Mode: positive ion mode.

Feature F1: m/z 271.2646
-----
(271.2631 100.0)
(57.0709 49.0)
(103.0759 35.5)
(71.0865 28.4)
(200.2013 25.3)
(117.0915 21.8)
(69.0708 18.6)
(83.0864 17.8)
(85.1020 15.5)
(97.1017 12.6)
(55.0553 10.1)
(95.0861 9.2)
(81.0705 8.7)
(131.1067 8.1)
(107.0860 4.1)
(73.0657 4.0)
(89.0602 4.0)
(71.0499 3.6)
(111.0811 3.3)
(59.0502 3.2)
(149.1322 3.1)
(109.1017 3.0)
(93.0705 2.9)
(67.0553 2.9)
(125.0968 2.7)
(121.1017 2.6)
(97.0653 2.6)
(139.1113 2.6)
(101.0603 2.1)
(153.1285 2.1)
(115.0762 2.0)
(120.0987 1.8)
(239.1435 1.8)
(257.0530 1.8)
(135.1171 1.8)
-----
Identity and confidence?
Likely formula C17H34O2 ([M+H]+, ion C17H35O2+). Class: Fatty Acyls. It comes off at 2501 s.
Ranked candidates for C17H34O2 [M+H]+: Methyl hexadecanoate, CCCCCCCCCCCCCCCC(=O)OC (0.38); other (0.62)
Peaks: m/z 55.0553 C4H7+; m/z 57.0709 C4H9+; m/z 59.0502 C3H7O+; m/z 67.0553 C5H7+; m/z 69.0708 C5H9+; m/z 71.0499 C4H7O+; m/z 71.0865 C5H11+; m/z 73.0657 C4H9O+; m/z 81.0705 C6H9+; m/z 83.0864 C6H11+; m/z 85.1020 C6H13+; m/z 93.0705 C7H9+; m/z 95.0861 C7H11+; m/z 97.0653 C6H9O+; m/z 97.1017 C7H13+; m/z 101.0603 C5H9O2+; m/z 103.0759 C5H11O2+; m/z 107.0860 C8H11+; m/z 109.1017 C8H13+; m/z 111.0811 C7H11O+; m/z 115.0762 C6H11O2+; m/z 117.0915 C6H13O2+; m/z 121.1017 C9H13+; m/z 125.0968 C8H13O+; m/z 131.1067 C7H15O2+; m/z 271.2631 C17H35O2+ precursor

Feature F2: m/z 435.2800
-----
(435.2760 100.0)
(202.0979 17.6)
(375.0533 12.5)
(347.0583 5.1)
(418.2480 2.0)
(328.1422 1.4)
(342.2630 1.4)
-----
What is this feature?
No annotation. It comes off at 2503 s.

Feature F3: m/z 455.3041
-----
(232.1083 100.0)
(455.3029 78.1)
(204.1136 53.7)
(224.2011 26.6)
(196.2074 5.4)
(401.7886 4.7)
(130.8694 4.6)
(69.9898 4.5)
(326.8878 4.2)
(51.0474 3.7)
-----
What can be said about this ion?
Not annotated. It comes off at 2514 s.

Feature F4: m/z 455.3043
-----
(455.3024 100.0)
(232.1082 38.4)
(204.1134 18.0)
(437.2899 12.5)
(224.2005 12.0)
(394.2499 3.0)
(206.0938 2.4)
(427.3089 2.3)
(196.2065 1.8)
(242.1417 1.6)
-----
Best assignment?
Not annotated. It comes off at 2530 s.

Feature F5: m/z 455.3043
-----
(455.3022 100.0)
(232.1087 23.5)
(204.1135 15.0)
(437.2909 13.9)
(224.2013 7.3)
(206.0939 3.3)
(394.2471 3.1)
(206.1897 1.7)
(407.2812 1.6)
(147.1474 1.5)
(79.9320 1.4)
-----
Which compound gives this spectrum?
Unassigned. It comes off at 2537 s.

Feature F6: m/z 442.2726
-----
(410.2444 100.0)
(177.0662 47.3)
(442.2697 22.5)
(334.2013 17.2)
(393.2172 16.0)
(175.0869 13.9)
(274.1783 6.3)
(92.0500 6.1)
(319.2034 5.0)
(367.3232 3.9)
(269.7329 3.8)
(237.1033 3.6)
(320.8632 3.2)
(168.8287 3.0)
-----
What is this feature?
Unknown. It comes off at 2539 s.

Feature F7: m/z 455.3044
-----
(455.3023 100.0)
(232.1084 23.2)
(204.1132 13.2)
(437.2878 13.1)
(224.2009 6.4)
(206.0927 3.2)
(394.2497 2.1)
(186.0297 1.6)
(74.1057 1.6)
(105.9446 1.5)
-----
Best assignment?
No annotation. It comes off at 2545 s.

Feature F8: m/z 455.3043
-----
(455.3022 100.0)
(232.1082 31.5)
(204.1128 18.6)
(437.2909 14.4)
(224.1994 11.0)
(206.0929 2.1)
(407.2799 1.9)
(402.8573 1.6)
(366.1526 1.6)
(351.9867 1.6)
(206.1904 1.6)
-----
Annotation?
Unassigned. It comes off at 2548 s.

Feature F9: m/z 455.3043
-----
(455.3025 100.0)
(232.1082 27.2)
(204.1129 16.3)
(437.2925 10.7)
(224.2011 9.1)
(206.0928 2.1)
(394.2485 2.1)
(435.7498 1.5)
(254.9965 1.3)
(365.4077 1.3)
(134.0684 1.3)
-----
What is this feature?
Unknown. It comes off at 2554 s.

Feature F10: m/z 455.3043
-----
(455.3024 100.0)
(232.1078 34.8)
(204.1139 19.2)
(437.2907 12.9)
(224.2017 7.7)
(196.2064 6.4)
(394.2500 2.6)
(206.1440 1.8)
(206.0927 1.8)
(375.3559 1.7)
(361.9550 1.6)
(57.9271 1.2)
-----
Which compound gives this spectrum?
No annotation. It comes off at 2559 s.

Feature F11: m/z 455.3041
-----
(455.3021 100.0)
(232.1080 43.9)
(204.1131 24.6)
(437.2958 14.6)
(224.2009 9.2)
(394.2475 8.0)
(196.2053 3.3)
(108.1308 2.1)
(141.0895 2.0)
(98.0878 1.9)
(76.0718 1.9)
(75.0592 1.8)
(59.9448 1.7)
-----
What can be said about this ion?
Unassigned. It comes off at 2562 s.

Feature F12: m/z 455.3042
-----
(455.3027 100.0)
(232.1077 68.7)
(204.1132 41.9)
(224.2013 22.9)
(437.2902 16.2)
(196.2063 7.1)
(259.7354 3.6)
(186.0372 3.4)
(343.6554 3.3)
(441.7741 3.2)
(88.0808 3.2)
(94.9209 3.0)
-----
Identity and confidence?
No annotation. It comes off at 2565 s.

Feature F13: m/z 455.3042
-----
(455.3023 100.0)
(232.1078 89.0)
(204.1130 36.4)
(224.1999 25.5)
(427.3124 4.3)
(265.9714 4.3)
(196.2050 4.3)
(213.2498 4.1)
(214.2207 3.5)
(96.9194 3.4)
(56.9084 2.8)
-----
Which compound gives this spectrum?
Unassigned. It comes off at 2567 s.

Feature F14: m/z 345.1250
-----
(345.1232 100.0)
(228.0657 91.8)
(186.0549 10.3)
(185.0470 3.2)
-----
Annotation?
No annotation. It comes off at 2574 s.

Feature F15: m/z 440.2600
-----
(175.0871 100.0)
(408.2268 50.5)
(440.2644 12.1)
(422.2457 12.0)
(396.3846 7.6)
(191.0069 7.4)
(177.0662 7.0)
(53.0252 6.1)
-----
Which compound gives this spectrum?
Unassigned. It comes off at 2602 s.

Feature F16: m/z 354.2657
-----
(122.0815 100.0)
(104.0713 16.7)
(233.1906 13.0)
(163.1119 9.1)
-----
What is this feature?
Composition C20H36NO4+; not identified further. It comes off at 2611 s.
Peaks: m/z 104.0713 C4H10NO2+; m/z 122.0815 C4H12NO3+; m/z 163.1119 C11H15O+; m/z 233.1906 C16H25O+

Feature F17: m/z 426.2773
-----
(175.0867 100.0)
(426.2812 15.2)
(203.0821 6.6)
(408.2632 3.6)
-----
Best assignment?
Composition C25H36N3O3+; not identified further. It comes off at 2622 s.
Peaks: m/z 175.0867 C10H11N2O+; m/z 203.0821 C11H11N2O2+; m/z 426.2812 C25H36N3O3+ precursor

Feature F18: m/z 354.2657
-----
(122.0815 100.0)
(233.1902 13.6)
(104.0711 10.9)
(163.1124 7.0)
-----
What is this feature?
Composition C20H36NO4+; not identified further. It comes off at 2622 s.
Peaks: m/z 104.0711 C4H10NO2+; m/z 122.0815 C4H12NO3+; m/z 163.1124 C11H15O+

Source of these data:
Organism or sample type: Streptomyces coelicolor
Instrument: Diones UltiMate 3000
Preparation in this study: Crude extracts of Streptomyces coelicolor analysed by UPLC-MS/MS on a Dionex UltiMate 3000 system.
Title: Streptomyces data August 2019
Keywords: Streptomyces
